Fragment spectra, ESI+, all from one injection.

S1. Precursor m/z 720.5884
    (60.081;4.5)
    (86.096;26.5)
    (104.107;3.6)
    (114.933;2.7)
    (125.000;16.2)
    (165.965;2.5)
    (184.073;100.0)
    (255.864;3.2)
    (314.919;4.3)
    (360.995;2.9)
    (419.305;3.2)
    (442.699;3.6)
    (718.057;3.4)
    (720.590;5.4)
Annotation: Lipid: PC O-32:0 (C40H82NO7P, [M+H]+). It comes off at 9.6 min.
Peaks: 60.081: C3H10N+; 86.096: C5H12N+; 125.000: C2H6O4P+; 184.073: C5H15NO4P+; 720.590: C40H83NO7P+ precursor

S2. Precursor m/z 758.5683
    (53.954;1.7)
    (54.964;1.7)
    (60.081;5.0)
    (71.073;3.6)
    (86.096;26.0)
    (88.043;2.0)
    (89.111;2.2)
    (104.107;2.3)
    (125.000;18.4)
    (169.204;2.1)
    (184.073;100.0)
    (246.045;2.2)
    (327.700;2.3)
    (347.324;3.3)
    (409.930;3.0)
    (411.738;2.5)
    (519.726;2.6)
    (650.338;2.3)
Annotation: Level 3: PC 34:2 | C42H80NO8P | [M+H]+. It comes off at 9.2 min.
Peaks: 60.081: C3H10N+; 86.096: C5H12N+; 125.000: C2H6O4P+; 184.073: C5H15NO4P+

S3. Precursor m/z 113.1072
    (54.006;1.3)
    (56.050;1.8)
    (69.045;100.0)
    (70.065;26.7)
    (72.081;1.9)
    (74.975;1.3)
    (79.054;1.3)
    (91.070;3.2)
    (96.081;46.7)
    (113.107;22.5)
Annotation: C6H13N2+; most likely C6H12N2 as [M+H]+. No structure assigned. Estimated probability 0.93. It comes off at 9.8 min.
Peaks: 69.045: C3H5N2+ (C3H8 lost); 70.065: C4H8N+ (C2H5N lost); 96.081: C6H10N+ (NH3 lost); 113.107: C6H13N2+ precursor

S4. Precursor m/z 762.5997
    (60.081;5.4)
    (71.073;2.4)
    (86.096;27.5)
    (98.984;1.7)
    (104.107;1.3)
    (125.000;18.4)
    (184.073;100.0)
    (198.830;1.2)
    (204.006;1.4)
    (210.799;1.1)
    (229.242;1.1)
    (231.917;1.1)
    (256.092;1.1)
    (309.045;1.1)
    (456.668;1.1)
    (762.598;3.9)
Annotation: Level 3: PC 34:0 | C42H84NO8P | [M+H]+. It comes off at 9.9 min.
Peaks: 60.081: C3H10N+; 86.096: C5H12N+; 125.000: C2H6O4P+; 184.073: C5H15NO4P+; 762.598: C42H85NO8P+ precursor

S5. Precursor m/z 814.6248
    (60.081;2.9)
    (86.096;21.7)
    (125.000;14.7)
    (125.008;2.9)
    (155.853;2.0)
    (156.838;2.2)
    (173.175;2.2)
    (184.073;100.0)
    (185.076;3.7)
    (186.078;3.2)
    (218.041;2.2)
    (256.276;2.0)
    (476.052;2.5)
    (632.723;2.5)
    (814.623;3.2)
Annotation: No annotation. It comes off at 9.9 min.

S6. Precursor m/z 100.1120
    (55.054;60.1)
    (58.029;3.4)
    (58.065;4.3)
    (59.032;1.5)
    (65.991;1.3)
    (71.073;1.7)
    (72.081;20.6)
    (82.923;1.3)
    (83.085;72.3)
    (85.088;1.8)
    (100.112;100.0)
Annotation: Composition C6H14N+; not identified further. Likely class: Organonitrogen compounds. May be an in-source fragment. Estimated probability 1.00. It comes off at 9.3 min.
Peaks: 55.054: C4H7+ (C2H7N lost); 58.065: C3H8N+ (C3H6 lost); 72.081: C4H10N+ (C2H4 lost); 83.085: C6H11+ (NH3 lost); 100.112: C6H14N+ precursor

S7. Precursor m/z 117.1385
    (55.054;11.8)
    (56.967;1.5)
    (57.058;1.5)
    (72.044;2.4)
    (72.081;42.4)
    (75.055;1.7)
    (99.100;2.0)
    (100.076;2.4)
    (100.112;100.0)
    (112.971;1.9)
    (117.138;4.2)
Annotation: C6H17N2+; most likely C6H16N2 as [M+H]+. No structure assigned. Likely class: Organonitrogen compounds. Estimated probability 0.99. It comes off at 9.3 min.
Peaks: 55.054: C4H7+ (C2H10N2 lost); 72.081: C4H10N+ (C2H7N lost); 100.112: C6H14N+ (NH3 lost); 117.138: C6H17N2+ precursor

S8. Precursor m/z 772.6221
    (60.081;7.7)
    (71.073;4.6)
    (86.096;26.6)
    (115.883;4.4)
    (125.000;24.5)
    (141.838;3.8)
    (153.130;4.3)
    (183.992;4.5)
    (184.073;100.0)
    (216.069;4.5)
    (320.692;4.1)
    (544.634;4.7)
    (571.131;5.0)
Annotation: ether phosphatidylcholine; PC O-36:2; C44H86NO7P; [M+H]+. It comes off at 9.5 min.
Peaks: 60.081: C3H10N+; 86.096: C5H12N+; 125.000: C2H6O4P+; 184.073: C5H15NO4P+

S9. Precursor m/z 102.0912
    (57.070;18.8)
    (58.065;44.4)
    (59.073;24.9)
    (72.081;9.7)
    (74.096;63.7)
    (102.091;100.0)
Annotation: Composition C5H12NO+; not identified further. Estimated probability 0.94. It comes off at 10.0 min.
Peaks: 57.070: C4H9+ (CH3NO lost); 58.065: C3H8N+ (C2H4O lost); 72.081: C4H10N+ (CH2O lost); 74.096: C4H12N+ (CO lost); 102.091: C5H12NO+ precursor

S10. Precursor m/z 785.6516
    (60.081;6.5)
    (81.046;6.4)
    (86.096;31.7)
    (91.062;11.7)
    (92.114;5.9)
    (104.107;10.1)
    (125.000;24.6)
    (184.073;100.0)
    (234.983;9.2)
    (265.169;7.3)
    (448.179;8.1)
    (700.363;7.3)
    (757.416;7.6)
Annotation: sphingomyelin; SM 40:2;O2; C45H89N2O6P; [M+H]+. Only the total of carbons and double bonds is known. It comes off at 10.0 min.
Peaks: 60.081: C3H10N+; 86.096: C5H12N+; 104.107: C5H14NO+; 125.000: C2H6O4P+; 184.073: C5H15NO4P+; 265.169: C18H21N2+

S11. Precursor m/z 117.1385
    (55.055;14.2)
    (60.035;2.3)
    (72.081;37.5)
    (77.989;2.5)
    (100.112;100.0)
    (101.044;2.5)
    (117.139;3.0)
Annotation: C6H17N2+; most likely C6H16N2 as [M+H]+. No structure assigned. Likely class: Organonitrogen compounds. Estimated probability 0.99. It comes off at 9.8 min.
Peaks: 55.055: C4H7+ (C2H10N2 lost); 72.081: C4H10N+ (C2H7N lost); 100.112: C6H14N+ (NH3 lost); 117.139: C6H17N2+ precursor

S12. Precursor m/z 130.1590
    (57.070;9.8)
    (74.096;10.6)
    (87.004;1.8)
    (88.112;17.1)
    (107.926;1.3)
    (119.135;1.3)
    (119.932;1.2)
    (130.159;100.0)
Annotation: Composition C8H20N+; not identified further. Estimated probability 1.00. It comes off at 10.0 min.
Peaks: 57.070: C4H9+ (C4H11N lost); 74.096: C4H12N+ (C4H8 lost); 88.112: C5H14N+ (C3H6 lost); 130.159: C8H20N+ precursor

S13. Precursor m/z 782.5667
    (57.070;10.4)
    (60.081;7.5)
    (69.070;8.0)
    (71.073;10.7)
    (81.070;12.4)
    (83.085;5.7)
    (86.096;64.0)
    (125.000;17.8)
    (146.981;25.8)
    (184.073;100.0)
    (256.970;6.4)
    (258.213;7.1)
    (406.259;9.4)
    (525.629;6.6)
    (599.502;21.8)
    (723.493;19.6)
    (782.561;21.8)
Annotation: Composition C42H82NNaO8P+; not identified further. Likely class: Glycerophospholipids. Estimated probability 0.95. It comes off at 9.1 min.
Peaks: 57.070: C4H9+; 60.081: C3H10N+; 69.070: C5H9+; 81.070: C6H9+; 83.085: C6H11+; 86.096: C5H12N+; 146.981: C2H5NaO4P+; 406.259: C23H36NO5+; 723.493: C39H73NaO8P+ (C3H9N lost); 782.561: C42H82NNaO8P+ precursor

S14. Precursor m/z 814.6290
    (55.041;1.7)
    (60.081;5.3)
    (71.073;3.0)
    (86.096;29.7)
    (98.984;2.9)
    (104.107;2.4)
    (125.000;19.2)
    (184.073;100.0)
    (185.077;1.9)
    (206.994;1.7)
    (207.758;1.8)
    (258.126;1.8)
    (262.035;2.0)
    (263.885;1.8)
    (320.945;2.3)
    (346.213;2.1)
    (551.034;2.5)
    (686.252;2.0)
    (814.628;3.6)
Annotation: Fragments are those of a phosphatidylcholine. Mass fits PC 38:2, C46H88NO8P, as [M+H]+. It comes off at 9.9 min.
Peaks: 60.081: C3H10N+; 86.096: C5H12N+; 125.000: C2H6O4P+; 184.073: C5H15NO4P+; 814.628: C46H89NO8P+ precursor

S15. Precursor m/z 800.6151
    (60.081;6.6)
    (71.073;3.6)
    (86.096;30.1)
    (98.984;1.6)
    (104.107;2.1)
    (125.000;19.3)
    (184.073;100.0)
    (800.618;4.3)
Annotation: Composition C45H87NO8P+; not identified further. Estimated probability 1.00. It comes off at 9.6 min.
Peaks: 60.081: C3H10N+; 86.096: C5H12N+; 125.000: C2H6O4P+; 184.073: C5H15NO4P+; 800.618: C45H87NO8P+ precursor

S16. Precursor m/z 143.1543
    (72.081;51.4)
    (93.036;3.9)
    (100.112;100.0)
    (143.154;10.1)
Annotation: Composition C8H19N2+; not identified further. Estimated probability 0.99. It comes off at 9.7 min.
Peaks: 72.081: C4H10N+ (C4H9N lost); 100.112: C6H14N+ (C2H5N lost); 143.154: C8H19N2+ precursor

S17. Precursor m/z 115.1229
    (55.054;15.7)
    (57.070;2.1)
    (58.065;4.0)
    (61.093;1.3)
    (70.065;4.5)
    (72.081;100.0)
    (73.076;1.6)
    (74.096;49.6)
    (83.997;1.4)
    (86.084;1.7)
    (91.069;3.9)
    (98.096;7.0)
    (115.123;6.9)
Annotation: Composition C6H15N2+; not identified further. Estimated probability 1.00. It comes off at 9.6 min.
Peaks: 55.054: C4H7+ (C2H8N2 lost); 58.065: C3H8N+ (C3H7N lost); 70.065: C4H8N+ (C2H7N lost); 72.081: C4H10N+ (C2H5N lost); 74.096: C4H12N+ (C2H3N lost); 98.096: C6H12N+ (NH3 lost); 115.123: C6H15N2+ precursor

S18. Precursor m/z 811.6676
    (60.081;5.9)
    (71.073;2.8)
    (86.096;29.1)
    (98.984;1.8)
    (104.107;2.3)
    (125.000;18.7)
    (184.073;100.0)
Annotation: Level 3: SM 42:3;O2 | C47H91N2O6P | [M+H]+. It comes off at 9.9 min.
Peaks: 60.081: C3H10N+; 86.096: C5H12N+; 125.000: C2H6O4P+; 184.073: C5H15NO4P+

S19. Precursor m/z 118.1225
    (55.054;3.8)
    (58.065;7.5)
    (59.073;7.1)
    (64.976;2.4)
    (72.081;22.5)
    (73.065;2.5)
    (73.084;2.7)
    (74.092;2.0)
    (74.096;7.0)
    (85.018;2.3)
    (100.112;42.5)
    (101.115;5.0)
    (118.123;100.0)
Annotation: C6H16NO+; most likely C6H15NO as [M+H]+. No structure assigned. Estimated probability 0.98. It comes off at 10.0 min.
Candidates for C6H15NO [M+H]+, with the chance of each: 0.38 N,N-Diethylethanolamine, CCN(CC)CCO; 0.07 3-(ethylamino)butan-2-ol, CCNC(C)C(C)O; 0.55 not listed
Peaks: 55.054: C4H7+ (C2H9NO lost); 58.065: C3H8N+ (C3H8O lost); 72.081: C4H10N+ (C2H6O lost); 73.065: C4H9O+ (C2H7N lost); 74.096: C4H12N+ (C2H4O lost); 100.112: C6H14N+ (H2O lost); 118.123: C6H16NO+ precursor

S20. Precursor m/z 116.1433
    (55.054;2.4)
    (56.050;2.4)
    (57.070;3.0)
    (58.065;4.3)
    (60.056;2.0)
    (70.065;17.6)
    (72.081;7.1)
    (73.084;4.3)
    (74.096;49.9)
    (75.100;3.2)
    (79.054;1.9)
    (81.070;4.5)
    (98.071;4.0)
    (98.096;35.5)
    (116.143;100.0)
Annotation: C7H18N+; most likely C7H17N as [M+H]+. No structure assigned. Estimated probability 0.97. It comes off at 9.1 min.
Candidates for C7H17N [M+H]+, with the chance of each: 0.10 N,N-diethylpropan-2-amine, CCN(CC)C(C)C; 0.06 CCCN(CC)CC; 0.84 not listed
Peaks: 55.054: C4H7+ (C3H11N lost); 57.070: C4H9+ (C3H9N lost); 58.065: C3H8N+ (C4H10 lost); 72.081: C4H10N+ (C3H8 lost); 74.096: C4H12N+ (C3H6 lost); 116.143: C7H18N+ precursor

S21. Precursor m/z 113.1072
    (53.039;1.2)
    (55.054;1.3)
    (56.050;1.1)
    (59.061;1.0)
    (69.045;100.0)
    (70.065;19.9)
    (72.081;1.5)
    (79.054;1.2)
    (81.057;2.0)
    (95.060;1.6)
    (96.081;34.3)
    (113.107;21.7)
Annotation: C6H13N2+; most likely C6H12N2 as [M+H]+. No structure assigned. Estimated probability 0.93. It comes off at 9.2 min.
Peaks: 69.045: C3H5N2+ (C3H8 lost); 70.065: C4H8N+ (C2H5N lost); 96.081: C6H10N+ (NH3 lost); 113.107: C6H13N2+ precursor

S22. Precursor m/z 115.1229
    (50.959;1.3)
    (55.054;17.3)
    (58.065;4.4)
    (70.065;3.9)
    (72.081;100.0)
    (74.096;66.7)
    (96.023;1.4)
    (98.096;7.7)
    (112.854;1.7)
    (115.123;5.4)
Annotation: Composition C6H15N2+; not identified further. Estimated probability 1.00. It comes off at 10.0 min.
Peaks: 55.054: C4H7+ (C2H8N2 lost); 58.065: C3H8N+ (C3H7N lost); 72.081: C4H10N+ (C2H5N lost); 74.096: C4H12N+ (C2H3N lost); 98.096: C6H12N+ (NH3 lost); 115.123: C6H15N2+ precursor

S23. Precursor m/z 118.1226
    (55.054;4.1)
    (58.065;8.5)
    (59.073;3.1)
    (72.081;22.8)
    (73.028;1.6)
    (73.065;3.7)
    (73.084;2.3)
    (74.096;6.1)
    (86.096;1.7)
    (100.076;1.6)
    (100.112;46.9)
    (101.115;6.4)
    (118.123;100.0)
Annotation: C6H16NO+; most likely C6H15NO as [M+H]+. No structure assigned. Estimated probability 0.99. It comes off at 9.3 min.
Candidates for C6H15NO [M+H]+, with the chance of each: 0.38 N,N-Diethylethanolamine, CCN(CC)CCO; 0.07 3-(ethylamino)butan-2-ol, CCNC(C)C(C)O; 0.55 not listed
Peaks: 55.054: C4H7+ (C2H9NO lost); 58.065: C3H8N+ (C3H8O lost); 72.081: C4H10N+ (C2H6O lost); 73.065: C4H9O+ (C2H7N lost); 74.096: C4H12N+ (C2H4O lost); 100.112: C6H14N+ (H2O lost); 118.123: C6H16NO+ precursor

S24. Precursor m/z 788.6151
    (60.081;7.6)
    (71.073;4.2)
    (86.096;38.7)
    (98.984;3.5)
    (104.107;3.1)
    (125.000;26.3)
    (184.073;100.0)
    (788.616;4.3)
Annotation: Fragments are those of a phosphatidylcholine. Mass fits PC 36:1, C44H86NO8P, as [M+H]+. It comes off at 9.9 min.
Peaks: 60.081: C3H10N+; 86.096: C5H12N+; 125.000: C2H6O4P+; 184.073: C5H15NO4P+; 788.616: C44H87NO8P+ precursor

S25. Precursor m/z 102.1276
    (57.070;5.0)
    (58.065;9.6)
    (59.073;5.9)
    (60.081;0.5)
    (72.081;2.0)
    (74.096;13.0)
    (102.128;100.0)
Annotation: Composition C6H16N+; not identified further. Likely class: Organonitrogen compounds. Estimated probability 1.00. It comes off at 9.9 min.
Peaks: 57.070: C4H9+ (C2H7N lost); 58.065: C3H8N+ (C3H8 lost); 60.081: C3H10N+ (C3H6 lost); 72.081: C4H10N+ (C2H6 lost); 74.096: C4H12N+ (C2H4 lost); 102.128: C6H16N+ precursor

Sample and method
Organism or sample type: Mus musculus
Instrument: Q Exactive
Run details: material: feces; extract: 70% methanol; genotype: wild type
Title: BAAT knockout mouse metabolome
